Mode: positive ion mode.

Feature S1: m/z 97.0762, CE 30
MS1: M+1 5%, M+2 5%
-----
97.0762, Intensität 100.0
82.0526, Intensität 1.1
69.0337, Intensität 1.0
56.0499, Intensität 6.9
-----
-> Composition C5H9N2+; not identified further. Likely class: Azoles. Elutes at 174 s.
Fragment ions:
97.0762 C5H9N2+ (precursor)
56.0499 C3H6N+

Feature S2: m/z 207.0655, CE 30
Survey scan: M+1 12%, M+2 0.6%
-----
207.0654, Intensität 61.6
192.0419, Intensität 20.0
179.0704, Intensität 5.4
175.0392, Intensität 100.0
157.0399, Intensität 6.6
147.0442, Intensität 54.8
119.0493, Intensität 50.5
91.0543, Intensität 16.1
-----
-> Composition C11H11O4+; not identified further. Likely class: Cinnamic acids and derivatives. Elutes at 177 s.
Fragment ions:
207.0654 C11H11O4+ (precursor)
192.0419 C10H8O4+•
179.0704 C10H11O3+
175.0392 C10H7O3+
147.0442 C9H7O2+
119.0493 C8H7O+
91.0543 C7H7+

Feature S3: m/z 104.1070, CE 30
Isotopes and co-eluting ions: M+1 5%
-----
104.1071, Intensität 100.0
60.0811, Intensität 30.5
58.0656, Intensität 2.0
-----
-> [M]+ of C5H14NO: Choline, C[N+](C)(C)CCO. Likely class: Organonitrogen compounds. Elutes at 188 s.
Fragment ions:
104.1071 C5H14NO+ (precursor)
60.0811 C3H10N+ protonated trimethylamine
58.0656 C3H8N+ dimethyliminium
Possible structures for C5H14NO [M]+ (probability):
Choline, C[N+](C)(C)CCO (93%)
something else (7%)

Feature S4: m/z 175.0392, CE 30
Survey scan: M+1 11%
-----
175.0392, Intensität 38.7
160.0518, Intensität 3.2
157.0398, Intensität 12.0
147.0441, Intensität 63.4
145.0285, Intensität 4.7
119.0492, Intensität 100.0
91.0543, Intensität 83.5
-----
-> Composition C10H7O3+; not identified further. Possibly formed in the source. Elutes at 178 s.
Fragment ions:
175.0392 C10H7O3+ (precursor)
147.0441 C9H7O2+
145.0285 C9H5O2+
119.0492 C8H7O+
91.0543 C7H7+

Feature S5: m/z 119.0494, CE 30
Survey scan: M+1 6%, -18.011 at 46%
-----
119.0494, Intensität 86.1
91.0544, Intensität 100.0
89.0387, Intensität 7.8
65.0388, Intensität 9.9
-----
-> Composition C8H7O+; not identified further. Elutes at 180 s.
Fragment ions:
119.0494 C8H7O+ (precursor)
91.0544 C7H7+
89.0387 C7H5+
65.0388 C5H5+

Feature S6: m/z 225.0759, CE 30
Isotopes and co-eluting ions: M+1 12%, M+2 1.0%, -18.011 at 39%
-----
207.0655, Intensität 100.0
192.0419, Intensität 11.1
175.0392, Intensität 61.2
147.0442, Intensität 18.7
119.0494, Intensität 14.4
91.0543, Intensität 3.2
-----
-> Sinapic acid, C11H12O5, [M+H]+, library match (level 2). SMILES COc1cc(C=CC(=O)O)cc(OC)c1O. Compound class: Phenylpropanoids and polyketides > Cinnamic acids and derivatives. Elutes at 177 s.
Fragment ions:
207.0655 C11H11O4+
192.0419 C10H8O4+•
175.0392 C10H7O3+
147.0442 C9H7O2+ coumaroyl acylium
119.0494 C8H7O+
91.0543 C7H7+ benzyl/tropylium

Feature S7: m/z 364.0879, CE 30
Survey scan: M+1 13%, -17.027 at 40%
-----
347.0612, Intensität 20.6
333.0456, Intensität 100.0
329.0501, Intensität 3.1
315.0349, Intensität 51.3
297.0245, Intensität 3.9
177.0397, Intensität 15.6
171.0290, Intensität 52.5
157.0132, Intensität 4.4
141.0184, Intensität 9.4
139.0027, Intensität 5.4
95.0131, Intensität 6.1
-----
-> Likely formula C13H14O11 ([M+NH4]+, ion C13H18NO11+). Elutes at 175 s.
Fragment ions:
347.0612 C13H15O11+
333.0456 C12H13O11+
315.0349 C12H11O10+
177.0397 C6H9O6+
171.0290 C7H7O5+
157.0132 C6H5O5+
141.0184 C6H5O4+
95.0131 C5H3O2+

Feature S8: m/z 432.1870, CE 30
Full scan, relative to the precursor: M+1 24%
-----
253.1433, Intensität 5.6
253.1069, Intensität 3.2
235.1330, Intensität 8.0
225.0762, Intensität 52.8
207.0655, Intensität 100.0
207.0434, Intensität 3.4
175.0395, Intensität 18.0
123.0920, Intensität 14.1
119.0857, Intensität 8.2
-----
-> Likely formula C19H26O10 ([M+NH4]+, ion C19H30NO10+). Elutes at 176 s.
Fragment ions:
253.1433 C14H21O4+
235.1330 C14H19O3+
225.0762 C11H13O5+
207.0655 C11H11O4+
175.0395 C10H7O3+
119.0857 C9H11+
Possible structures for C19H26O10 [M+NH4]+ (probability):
CCOC1OC(COC(=O)C=Cc2cc(OC)c(O)c(OC)c2)C(O)C(O)C1O (in silico) (13%)
CCOC1OC(CO)C(O)C(O)C1OC(=O)C=Cc1cc(OC)c(O)c(OC)c1 (5%)
something else (82%)

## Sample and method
Source: Arabidopsis thaliana
Instrument: Thermo Q Exactive HF hybrid Orbitrap
Material: plant tissue
Method: HILIC amide, positive mode
Project: Arabidopsis Nit1 knockout metabolomics
Repository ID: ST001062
